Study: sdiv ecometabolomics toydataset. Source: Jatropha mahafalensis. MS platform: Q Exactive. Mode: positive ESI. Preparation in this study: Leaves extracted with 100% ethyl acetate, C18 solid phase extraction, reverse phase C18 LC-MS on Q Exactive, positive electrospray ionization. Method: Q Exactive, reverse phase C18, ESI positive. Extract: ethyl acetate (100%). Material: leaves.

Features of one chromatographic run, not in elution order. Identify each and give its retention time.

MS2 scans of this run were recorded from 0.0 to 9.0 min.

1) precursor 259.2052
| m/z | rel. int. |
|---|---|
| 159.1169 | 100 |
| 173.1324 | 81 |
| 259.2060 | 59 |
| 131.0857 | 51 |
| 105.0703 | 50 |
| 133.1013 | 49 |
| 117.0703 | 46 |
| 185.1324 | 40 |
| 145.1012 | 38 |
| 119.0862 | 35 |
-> Main product ions: 173.1324 C13H17+, 159.1169 C12H15+, 131.0857 C10H11+. The ion is C18H27O+. Likely class: Fatty Acyls. Confidence 1.00. Retention 257 s.

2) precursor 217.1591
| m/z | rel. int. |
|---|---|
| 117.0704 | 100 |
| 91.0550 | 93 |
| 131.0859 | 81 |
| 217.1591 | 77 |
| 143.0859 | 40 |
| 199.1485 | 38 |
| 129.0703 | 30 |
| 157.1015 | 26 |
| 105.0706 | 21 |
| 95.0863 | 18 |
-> Main product ions: 131.0859 C10H11+, 117.0704 C9H9+, 91.0550 C7H7+. The ion is C15H21O+. Confidence 1.00. Retention 264 s.

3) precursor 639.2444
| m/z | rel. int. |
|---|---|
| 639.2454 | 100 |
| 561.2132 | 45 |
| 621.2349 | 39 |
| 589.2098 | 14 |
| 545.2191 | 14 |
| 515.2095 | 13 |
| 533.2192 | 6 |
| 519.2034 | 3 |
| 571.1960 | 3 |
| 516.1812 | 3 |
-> C35H35N4O8+; most likely C35H34N4O8 as [M+H]+. No structure assigned. Likely class: Tetrapyrroles and derivatives. Confidence 0.94. Retention 262 s.

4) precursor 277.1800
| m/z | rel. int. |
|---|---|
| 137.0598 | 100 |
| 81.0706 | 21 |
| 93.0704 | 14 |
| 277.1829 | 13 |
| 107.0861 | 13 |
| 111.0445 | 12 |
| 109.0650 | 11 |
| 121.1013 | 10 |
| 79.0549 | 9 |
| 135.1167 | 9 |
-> Peaks explained: 137.0598 C8H9O2+, 107.0861 C8H11+, 93.0704 C7H9+, 81.0706 C6H9+. The ion is C17H25O3+. Confidence 1.00. Retention 246 s.

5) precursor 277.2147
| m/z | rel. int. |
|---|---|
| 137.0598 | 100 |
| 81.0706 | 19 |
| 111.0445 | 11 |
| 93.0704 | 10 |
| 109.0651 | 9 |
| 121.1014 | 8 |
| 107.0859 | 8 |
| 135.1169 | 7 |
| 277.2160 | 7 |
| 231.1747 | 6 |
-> Peaks explained: 137.0598 C8H9O2+, 111.0445 C6H7O2+, 109.0651 C7H9O+, 107.0859 C8H11+, 93.0704 C7H9+, 81.0706 C6H9+. The ion is C18H29O2+. Likely class: Fatty Acyls. Confidence 1.00. Retention 253 s.

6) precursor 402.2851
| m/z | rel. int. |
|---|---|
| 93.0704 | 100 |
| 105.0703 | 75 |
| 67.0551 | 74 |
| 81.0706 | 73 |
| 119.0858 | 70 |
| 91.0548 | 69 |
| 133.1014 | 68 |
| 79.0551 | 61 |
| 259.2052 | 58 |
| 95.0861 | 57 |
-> Fragment formulas: 105.0703 C8H9+, 93.0704 C7H9+. C21H40NO6+; most likely C21H36O6 as [M+NH4]+. No structure assigned. Confidence 0.98. Retention 246 s.

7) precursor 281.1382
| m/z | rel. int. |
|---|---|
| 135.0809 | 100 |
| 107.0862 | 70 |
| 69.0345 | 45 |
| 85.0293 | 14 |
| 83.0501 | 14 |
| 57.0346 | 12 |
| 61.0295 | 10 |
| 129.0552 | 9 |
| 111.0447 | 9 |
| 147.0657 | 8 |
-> Assigned ions: 135.0809 C9H11O+, 107.0862 C8H11+, 85.0293 C4H5O2+, 69.0345 C4H5O+. The ion is C15H21O5+. Confidence 1.00. Retention 235 s.
Chance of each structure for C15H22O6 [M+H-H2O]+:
Cc1ccc(C2OC(CO)C(O)C(C(O)CO)O2)cc1C: 0.27
Cc1ccc(C2OCC(O)C(C(O)C(O)CO)O2)cc1C: 0.09
Cc1ccc(C2OCC(O)C(C(O)C(O)CO)O2)c(C)c1: 0.07
none of these: 0.57

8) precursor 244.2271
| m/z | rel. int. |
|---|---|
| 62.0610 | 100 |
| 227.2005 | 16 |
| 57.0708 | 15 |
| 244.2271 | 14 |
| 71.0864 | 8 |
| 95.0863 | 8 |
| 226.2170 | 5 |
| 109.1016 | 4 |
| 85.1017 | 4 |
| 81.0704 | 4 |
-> Fragments: 227.2005 C14H27O2+, 71.0864 C5H11+, 62.0610 C2H8NO+, 57.0708 C4H9+. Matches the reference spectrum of N-lauroylethanolamine. Formula C14H29NO2, ion [M+H]+, structure CCCCCCCCCCCC(=O)NCCO. Lipid shorthand: NAE 12:0. Chain, branch and double-bond positions are not determined. Belongs to Organonitrogen compounds. Retention 246 s.

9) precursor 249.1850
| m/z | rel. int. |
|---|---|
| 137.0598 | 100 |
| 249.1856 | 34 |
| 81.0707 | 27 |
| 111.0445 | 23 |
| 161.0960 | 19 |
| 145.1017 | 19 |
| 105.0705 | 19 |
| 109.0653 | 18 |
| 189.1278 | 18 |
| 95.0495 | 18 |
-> Fragments: 161.0960 C11H13O+, 145.1017 C11H13+, 137.0598 C8H9O2+, 111.0445 C6H7O2+, 105.0705 C8H9+, 81.0707 C6H9+. The ion is C16H25O2+. Confidence 0.99. Retention 253 s.

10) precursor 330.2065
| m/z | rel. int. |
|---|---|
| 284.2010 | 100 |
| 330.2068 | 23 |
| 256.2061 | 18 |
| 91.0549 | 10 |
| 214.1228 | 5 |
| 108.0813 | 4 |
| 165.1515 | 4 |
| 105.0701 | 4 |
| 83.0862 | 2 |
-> C20H28NO3+; most likely C20H27NO3 as [M+H]+. No structure assigned. Confidence 0.74. Retention 251 s.

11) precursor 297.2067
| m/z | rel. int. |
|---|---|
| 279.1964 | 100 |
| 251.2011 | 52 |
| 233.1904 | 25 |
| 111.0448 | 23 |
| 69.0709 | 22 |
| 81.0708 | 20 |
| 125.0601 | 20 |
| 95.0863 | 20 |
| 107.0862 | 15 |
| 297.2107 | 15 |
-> Assigned ions: 279.1964 C17H27O3+, 251.2011 C16H27O2+, 125.0601 C7H9O2+, 95.0863 C7H11+, 81.0708 C6H9+, 69.0709 C5H9+. Level 3: related to the [M+H-H2O]+ ion of 2-(6-hydroxy-6-methyloctyl)-2H-furan-5-one, CCC(C)(O)CCCCCC1C=CC(=O)O1, with +C4H8O2 (+88.0524 Da). Ion formula C17H29O4+. The link is tentative. Retention 233 s.

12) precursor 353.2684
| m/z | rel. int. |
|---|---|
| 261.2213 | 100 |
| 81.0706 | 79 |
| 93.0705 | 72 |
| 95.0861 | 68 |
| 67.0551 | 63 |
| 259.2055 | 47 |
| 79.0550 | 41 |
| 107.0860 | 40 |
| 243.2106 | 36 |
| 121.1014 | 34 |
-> Fragments: 261.2213 C18H29O+, 95.0861 C7H11+, 93.0705 C7H9+, 81.0706 C6H9+. The ion is C21H37O4+. Likely class: Fatty Acyls. Confidence 1.00. Retention 260 s.

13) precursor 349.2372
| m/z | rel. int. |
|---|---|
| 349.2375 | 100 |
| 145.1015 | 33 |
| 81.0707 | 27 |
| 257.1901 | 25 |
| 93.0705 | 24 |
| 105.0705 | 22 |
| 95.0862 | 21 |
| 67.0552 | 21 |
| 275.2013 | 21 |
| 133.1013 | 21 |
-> Fragments: 257.1901 C18H25O+, 145.1015 C11H13+, 105.0705 C8H9+, 95.0862 C7H11+, 93.0705 C7H9+, 81.0707 C6H9+. The ion is C21H33O4+. Confidence 1.00. Retention 248 s.

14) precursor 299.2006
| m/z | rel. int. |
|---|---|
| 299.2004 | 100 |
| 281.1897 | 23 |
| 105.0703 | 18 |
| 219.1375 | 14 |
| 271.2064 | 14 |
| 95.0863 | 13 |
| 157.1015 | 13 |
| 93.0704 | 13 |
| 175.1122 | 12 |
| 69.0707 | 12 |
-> Peaks explained: 281.1897 C20H25O+, 271.2064 C19H27O+, 105.0703 C8H9+, 95.0863 C7H11+. The ion is C20H27O2+. Confidence 1.00. Retention 250 s.
Chance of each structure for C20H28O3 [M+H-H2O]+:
hydroxyretinoate, CC(C=CC1=C(C)C(O)CCC1(C)C)=CC=CC(C)=CC(=O)O: 0.13
none of these: 0.87

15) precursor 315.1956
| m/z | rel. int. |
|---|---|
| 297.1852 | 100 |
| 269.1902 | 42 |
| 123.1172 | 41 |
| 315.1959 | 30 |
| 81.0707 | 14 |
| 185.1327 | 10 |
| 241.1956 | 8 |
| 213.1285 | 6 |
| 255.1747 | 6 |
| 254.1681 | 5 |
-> Fragment formulas: 297.1852 C20H25O2+, 269.1902 C19H25O+, 123.1172 C9H15+. The ion is C20H27O3+. Confidence 1.00. Retention 249 s.

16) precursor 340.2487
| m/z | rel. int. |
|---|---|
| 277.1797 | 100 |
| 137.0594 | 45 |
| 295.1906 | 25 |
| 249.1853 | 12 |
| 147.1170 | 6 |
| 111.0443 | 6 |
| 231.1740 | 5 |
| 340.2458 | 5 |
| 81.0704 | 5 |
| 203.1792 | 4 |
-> Assigned ions: 295.1906 C17H27O4+, 277.1797 C17H25O3+, 249.1853 C16H25O2+, 147.1170 C11H15+, 137.0594 C8H9O2+, 111.0443 C6H7O2+. Ion formula probably C19H34NO4+. Confidence 0.50. Retention 252 s.

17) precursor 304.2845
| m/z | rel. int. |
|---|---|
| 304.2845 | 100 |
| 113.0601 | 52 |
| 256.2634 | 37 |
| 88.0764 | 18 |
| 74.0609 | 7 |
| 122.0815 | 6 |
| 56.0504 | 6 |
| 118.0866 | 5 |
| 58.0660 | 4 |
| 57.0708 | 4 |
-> Fragment formulas: 256.2634 C16H34NO+, 113.0601 C6H9O2+, 88.0764 C4H10NO+, 74.0609 C3H8NO+. The ion is C17H38NO3+. Likely class: Organonitrogen compounds. Confidence 0.99. Retention 223 s.

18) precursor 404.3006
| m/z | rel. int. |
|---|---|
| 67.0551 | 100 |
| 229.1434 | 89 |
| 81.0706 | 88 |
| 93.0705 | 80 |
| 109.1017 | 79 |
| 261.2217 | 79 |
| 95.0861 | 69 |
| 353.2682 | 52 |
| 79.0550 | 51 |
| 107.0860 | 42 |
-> Assigned ions: 229.1434 C12H21O4+, 93.0705 C7H9+, 81.0706 C6H9+, 67.0551 C5H7+. C21H42NO6+; most likely C21H38O6 as [M+NH4]+. No structure assigned. Confidence 0.99. Retention 267 s.

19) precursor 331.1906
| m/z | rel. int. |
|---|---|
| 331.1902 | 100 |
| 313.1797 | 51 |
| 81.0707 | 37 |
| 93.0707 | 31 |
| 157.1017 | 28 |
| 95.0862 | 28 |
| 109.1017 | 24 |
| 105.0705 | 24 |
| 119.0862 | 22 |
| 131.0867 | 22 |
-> Fragments: 313.1797 C20H25O3+, 81.0707 C6H9+. The ion is C20H27O4+. Confidence 0.99. Retention 236 s.

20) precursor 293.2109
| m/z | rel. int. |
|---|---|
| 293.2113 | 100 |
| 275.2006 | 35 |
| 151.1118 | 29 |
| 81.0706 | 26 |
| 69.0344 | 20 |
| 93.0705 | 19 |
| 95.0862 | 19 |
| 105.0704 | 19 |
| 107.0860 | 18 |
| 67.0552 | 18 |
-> Peaks explained: 275.2006 C18H27O2+, 151.1118 C10H15O+, 81.0706 C6H9+, 69.0344 C4H5O+. The ion is C18H29O3+. Likely class: Fatty Acyls. Confidence 1.00. Retention 261 s.

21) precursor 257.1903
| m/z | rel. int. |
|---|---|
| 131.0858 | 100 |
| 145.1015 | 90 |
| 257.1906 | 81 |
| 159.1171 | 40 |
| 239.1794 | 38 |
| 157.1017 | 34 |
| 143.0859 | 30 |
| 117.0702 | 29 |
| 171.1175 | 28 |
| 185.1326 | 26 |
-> Peaks explained: 159.1171 C12H15+, 145.1015 C11H13+, 131.0858 C10H11+. The ion is C18H25O+. Confidence 1.00. Retention 264 s.

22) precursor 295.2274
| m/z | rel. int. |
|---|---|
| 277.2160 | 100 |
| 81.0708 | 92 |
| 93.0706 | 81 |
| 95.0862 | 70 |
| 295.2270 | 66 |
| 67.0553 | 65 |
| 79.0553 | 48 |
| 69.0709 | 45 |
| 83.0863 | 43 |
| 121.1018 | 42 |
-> Main product ions: 277.2160 C18H29O2+, 95.0862 C7H11+, 93.0706 C7H9+, 81.0708 C6H9+. The ion is C18H31O3+. Confidence 1.00. Retention 238 s.

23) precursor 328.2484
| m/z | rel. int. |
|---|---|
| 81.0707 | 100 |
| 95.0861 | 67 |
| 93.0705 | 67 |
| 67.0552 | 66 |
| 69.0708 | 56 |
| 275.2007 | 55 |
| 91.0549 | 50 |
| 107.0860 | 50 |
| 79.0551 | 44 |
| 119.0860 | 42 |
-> Fragment formulas: 95.0861 C7H11+, 93.0705 C7H9+, 81.0707 C6H9+, 67.0552 C5H7+. C18H34NO4+; most likely C18H30O4 as [M+NH4]+. No structure assigned. Confidence 0.89. Retention 225 s.

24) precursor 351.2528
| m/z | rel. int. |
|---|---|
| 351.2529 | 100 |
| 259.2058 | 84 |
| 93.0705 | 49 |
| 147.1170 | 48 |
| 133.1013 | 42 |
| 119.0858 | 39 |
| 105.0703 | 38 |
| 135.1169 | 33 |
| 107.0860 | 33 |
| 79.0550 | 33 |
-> The ion is C21H35O4+. Confidence 1.00. Retention 248 s.

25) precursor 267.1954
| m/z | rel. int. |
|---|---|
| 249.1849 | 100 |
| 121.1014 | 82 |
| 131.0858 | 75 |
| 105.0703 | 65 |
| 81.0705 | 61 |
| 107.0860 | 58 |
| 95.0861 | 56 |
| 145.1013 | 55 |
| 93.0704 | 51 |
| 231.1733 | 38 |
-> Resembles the [M+H-2H2O]+ spectrum of FA 18:2;O3 (m/z 293.2111); the precursor differs by -C2H2. Ion formula C16H27O3+. The formula is firmer than the structure. Retention 246 s.

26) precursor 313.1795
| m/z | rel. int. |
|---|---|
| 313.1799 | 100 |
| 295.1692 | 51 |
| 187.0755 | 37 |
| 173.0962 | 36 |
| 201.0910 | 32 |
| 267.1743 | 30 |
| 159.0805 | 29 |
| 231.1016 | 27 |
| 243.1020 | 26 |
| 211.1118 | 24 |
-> Assigned ions: 295.1692 C20H23O2+, 187.0755 C12H11O2+. The ion is C20H25O3+. Confidence 1.00. Retention 234 s.

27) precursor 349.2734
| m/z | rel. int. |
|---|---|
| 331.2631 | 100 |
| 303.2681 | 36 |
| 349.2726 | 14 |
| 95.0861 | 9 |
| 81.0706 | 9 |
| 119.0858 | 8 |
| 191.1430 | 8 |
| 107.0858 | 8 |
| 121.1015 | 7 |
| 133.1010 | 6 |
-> Fragment formulas: 331.2631 C22H35O2+, 95.0861 C7H11+. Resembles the [M+H-H2O]+ spectrum of FA 18:3 (m/z 261.2213); the precursor differs by +C4H8O2. Ion formula C22H37O3+. Treat the relationship as a lead only. Retention 253 s.

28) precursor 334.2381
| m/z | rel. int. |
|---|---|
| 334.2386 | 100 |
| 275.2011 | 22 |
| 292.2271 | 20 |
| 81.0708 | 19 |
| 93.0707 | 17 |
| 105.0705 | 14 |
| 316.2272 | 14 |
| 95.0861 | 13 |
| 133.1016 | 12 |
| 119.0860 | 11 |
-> Main product ions: 292.2271 C18H30NO2+, 275.2011 C18H27O2+. The ion is C20H32NO3+. Confidence 1.00. Retention 265 s.

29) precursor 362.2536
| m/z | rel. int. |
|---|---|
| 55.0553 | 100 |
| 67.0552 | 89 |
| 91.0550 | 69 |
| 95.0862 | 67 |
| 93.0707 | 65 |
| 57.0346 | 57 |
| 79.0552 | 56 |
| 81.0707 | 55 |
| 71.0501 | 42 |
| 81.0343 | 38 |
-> Main product ions: 91.0550 C7H7+, 67.0552 C5H7+, 55.0553 C4H7+. The ion is C18H36NO6+. Confidence 0.97. Retention 228 s.

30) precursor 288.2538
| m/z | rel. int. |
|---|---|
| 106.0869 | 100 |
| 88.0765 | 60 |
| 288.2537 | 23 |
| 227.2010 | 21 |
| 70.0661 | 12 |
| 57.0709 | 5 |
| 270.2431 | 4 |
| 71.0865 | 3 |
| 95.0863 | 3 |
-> Assigned ions: 106.0869 C4H12NO2+, 88.0765 C4H10NO+. Putatively Lauryl diethanolamide (C16H33NO3, [M+H]+): C(CCCCCCCC)CCC(=O)N(CCO)CCO Chain isomers are possible. Compound class: Lipids and lipid-like molecules / Fatty Acyls. Retention 241 s.
